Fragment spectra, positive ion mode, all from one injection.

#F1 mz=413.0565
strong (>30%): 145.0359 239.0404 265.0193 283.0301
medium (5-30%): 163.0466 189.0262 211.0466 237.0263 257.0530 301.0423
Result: Best formula C21H11F3N2O2S as [M+H]+; not identified further. Observed at 264 s.

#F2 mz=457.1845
strong (>30%): 457.1852 [C24H26N4NaO4+ (precursor)]
medium (5-30%): 240.0869 [C12H13N2NaO2+•]
weak (<5%): 105.1233 180.7999 185.9231 241.0962 264.1880 [C20H24+•] 398.1519
Result: The ion is C24H26N4NaO4+. Likely class: Indoles and derivatives. This ion alone may not settle the call. (p = 0.98). Observed at 358 s.

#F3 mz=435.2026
strong (>30%): 317.1289 [C20H17N2O2+]
medium (5-30%): 146.0603 [C9H8NO+] 158.0603 [C10H8NO+] 231.1131 [C13H15N2O2+] 275.0820 [C17H11N2O2+] 288.0897 [C18H12N2O2+•] 299.1180 [C20H15N2O+] 305.1284 [C19H17N2O2+] 318.1321 376.1657 [C22H22N3O3+]
Result: C24H27N4O4+; most likely C24H26N4O4 as [M+H]+. No structure assigned. (p = 0.99). Observed at 359 s.

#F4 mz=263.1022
strong (>30%): 130.0655 [C9H8N+] 157.0762 [C10H9N2+] 158.0602 [C10H8NO+] 175.0868 [C10H11N2O+] 176.0710 [C10H10NO2+]
medium (5-30%): 148.0767 [C9H10NO+] 156.0694 160.0761 [C10H10NO+] 204.0665 [C11H10NO3+]
weak (<5%): 147.0928
Result: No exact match. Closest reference: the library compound, CC(=O)NC(Cc1c[nH]c2ccccc(=O)c12)C(=O)O ([M+H]+ 275.1026), shifted by -12.0000 (-C). So [M+H]+ of C13H14N2O4. The scaffold is a hypothesis. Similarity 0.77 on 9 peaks. Observed at 364 s.

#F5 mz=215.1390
strong (>30%): 109.1016 [C8H13+] 136.1125 [C9H14N+] 179.1183 [C10H15N2O+] 197.1288 [C10H17N2O2+]
medium (5-30%): 95.0859 [C7H11+] 99.0556 [C4H7N2O+] 111.0556 [C5H7N2O+] 119.0858 [C9H11+] 137.0964 [C9H13O+] 154.1230 [C9H16NO+]
Result: C10H19N2O3+; most likely C10H18N2O3 as [M+H]+. No structure assigned. (p = 1.00). Observed at 456 s.

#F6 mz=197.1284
strong (>30%): 99.0555 [C4H7N2O+] 109.1014 [C8H13+] 136.1123 [C9H14N+] 179.1181 [C10H15N2O+] 197.1287 [C10H17N2O2+ (precursor)]
medium (5-30%): 110.0967 [C7H12N+] 111.0555 [C5H7N2O+] 126.1279 [C8H16N+] 151.1232 [C9H15N2+] 154.1229 [C9H16NO+]
Result: The ion is C10H17N2O2+. (p = 1.00) May be an in-source fragment of F5. Observed at 456 s.

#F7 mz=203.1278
strong (>30%): 84.9600 97.1015 [C7H13+] 107.0858 [C8H11+] 125.0972
medium (5-30%): 79.0545 [C6H7+] 81.0707 [C6H9+] 83.0863 [C6H11+] 93.0708 [C7H9+]
weak (<5%): 83.0499 135.0811
Result: The ion is C10H19O4+. Possibly formed in the source. (p = 1.00). Observed at 504 s.

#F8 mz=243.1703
strong (>30%): 95.0865 [C7H11+] 179.1181 [C10H15N2O+] 197.1286 [C10H17N2O2+]
medium (5-30%): 93.0707 [C7H9+] 99.0562 [C4H7N2O+] 109.1022 [C8H13+] 111.0560 [C5H7N2O+] 136.1123 [C9H14N+] 137.0973 154.1241
Result: C12H23N2O3+; most likely C12H22N2O3 as [M+H]+. No structure assigned. (p = 0.98). Observed at 526 s.
Structure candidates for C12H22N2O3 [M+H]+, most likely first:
ethyl 6-(5-methyl-2-oxoimidazolidin-4-yl)hexanoate, CCOC(=O)CCCCCC1NC(=O)NC1C (in silico), p=0.16
not listed, p=0.84

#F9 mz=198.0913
strong (>30%): 92.0497 [C6H6N+] 95.0494 [C6H7O+] 104.0497 [C7H6N+] 170.0965 [C12H12N+]
medium (5-30%): 93.0581 155.0737 168.0821 198.0914 [C13H12NO+ (precursor)]
weak (<5%): 104.9640 105.0343
Result: The ion is C13H12NO+. (p = 1.00). Observed at 545 s.

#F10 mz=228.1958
strong (>30%): 95.0858 [C7H11+] 109.1014 [C8H13+]
medium (5-30%): 79.0550 [C6H7+] 81.0702 [C6H9+] 83.0858 [C6H11+] 91.0544 [C7H7+] 93.0701 [C7H9+] 97.1014 [C7H13+] 119.0865 [C9H11+] 133.1016 [C10H13+]
Result: The ion is C13H26NO2+. (p = 1.00). Observed at 557 s.

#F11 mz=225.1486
strong (>30%): 225.1487 [C13H21O3+ (precursor)]
medium (5-30%): 95.0863 [C7H11+] 97.0656 [C6H9O+] 100.1130 109.0658 [C7H9O+] 210.1252 [C12H18O3+•]
weak (<5%): 81.0705 [C6H9+] 83.0861 [C6H11+] 123.0813 [C8H11O+] 177.0918 [C11H13O2+]
Result: C13H21O3+; most likely C13H20O3 as [M+H]+. No structure assigned. (p = 0.95). Observed at 567 s.

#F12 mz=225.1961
strong (>30%): 83.0863 [C6H11+ from *C1CCCCC1] 100.1124 [C6H14N+ from *NC1CCCCC1] 143.1181 [C7H15N2O+ from *NC(=O)NC1CCCCC1] 225.1982 [C13H25N2O+ (precursor)]
medium (5-30%): 71.9523 83.0838 105.0346
Result: C13H24N2O, seen as [M+H]+; assigned to Dicyclohexylurea, O=C(NC1CCCCC1)NC1CCCCC1. Likely class: Organic carbonic acids and derivatives. (p = 0.95). Observed at 571 s.
Structure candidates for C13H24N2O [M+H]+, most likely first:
Dicyclohexylurea, O=C(NC1CCCCC1)NC1CCCCC1, p=0.95
not listed, p=0.05

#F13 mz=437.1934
strong (>30%): 437.1945 [C24H30NaO6+ (precursor)]
medium (5-30%): 303.1206 [C15H20NaO5+]
weak (<5%): 90.9772 243.0994 [C13H16NaO3+]
Result: The ion is C24H30NaO6+. (p = 0.95). Observed at 592 s.
Structure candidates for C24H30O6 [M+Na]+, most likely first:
Dimethyldibenzylidene sorbitol, Cc1ccc(C2OC3COC(c4ccc(C)c(C)c4)OC3C(C(O)CO)O2)cc1C, p=0.11
CCc1ccc(C2OC3COC(c4ccc(CC)cc4)OC3C(C(O)CO)O2)cc1, p=0.06
Eplerenone, COC(=O)C1CC2=CC(=O)CCC2(C)C23OC2CC2(C)C(CCC24CCC(=O)O4)C13, p=0.03
Cc1ccc(C2OC3COC(c4ccc(C)cc4C)OC3C(C(O)CO)O2)c(C)c1, p=0.03
not listed, p=0.77

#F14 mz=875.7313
strong (>30%): 449.3604 [C26H50NaO4+]
medium (5-30%): 309.2065 [C18H29O4+] 450.3640
Result: The ion is C52H100NaO8+. (p = 0.97). Observed at 632 s.

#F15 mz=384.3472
strong (>30%): 81.0707 [C6H9+] 83.0863 [C6H11+] 95.0858 [C7H11+] 97.1014 [C7H13+] 107.0857 [C8H11+] 109.1014 [C8H13+] 111.1170 [C8H15+] 114.0916 [C6H12NO+] 121.1014 [C9H13+] 135.1170 [C10H15+]
Result: C23H46NO3+; most likely C23H45NO3 as [M+H]+. No structure assigned. (p = 0.97). Observed at 646 s.
Structure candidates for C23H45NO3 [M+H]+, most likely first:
23-amino-23-oxotricosanoic acid, NC(=O)CCCCCCCCCCCCCCCCCCCCCC(=O)O, p=0.13
not listed, p=0.87

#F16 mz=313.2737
strong (>30%): 81.0706 [C6H9+] 95.0863 [C7H11+] 97.1019 [C7H13+] 109.1022
medium (5-30%): 71.9507 83.0863 [C6H11+] 90.9775 107.0864 [C8H11+] 123.1175 [C9H15+] 146.9127
Result: The ion is C19H37O3+. (p = 1.00). Observed at 651 s.

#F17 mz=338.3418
strong (>30%): 97.0651 97.1015 [C7H13+] 100.0760 [C5H10NO+] 107.0858 [C8H11+] 109.1014 [C8H13+] 111.0807 [C7H11O+] 111.1171 114.0916 [C6H12NO+] 121.1014 [C9H13+] 135.1171 [C10H15+]
Result: [M+H]+ of C22H43NO. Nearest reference: FA 22:1 amide; the fit is partial. Double-bond position and branching are not determined. Observed at 694 s.

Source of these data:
Acquired on: Thermo Fusion
Run type: standard
Material: metabolite standards
Data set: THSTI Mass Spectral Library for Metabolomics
Keywords: metabolomics, standards
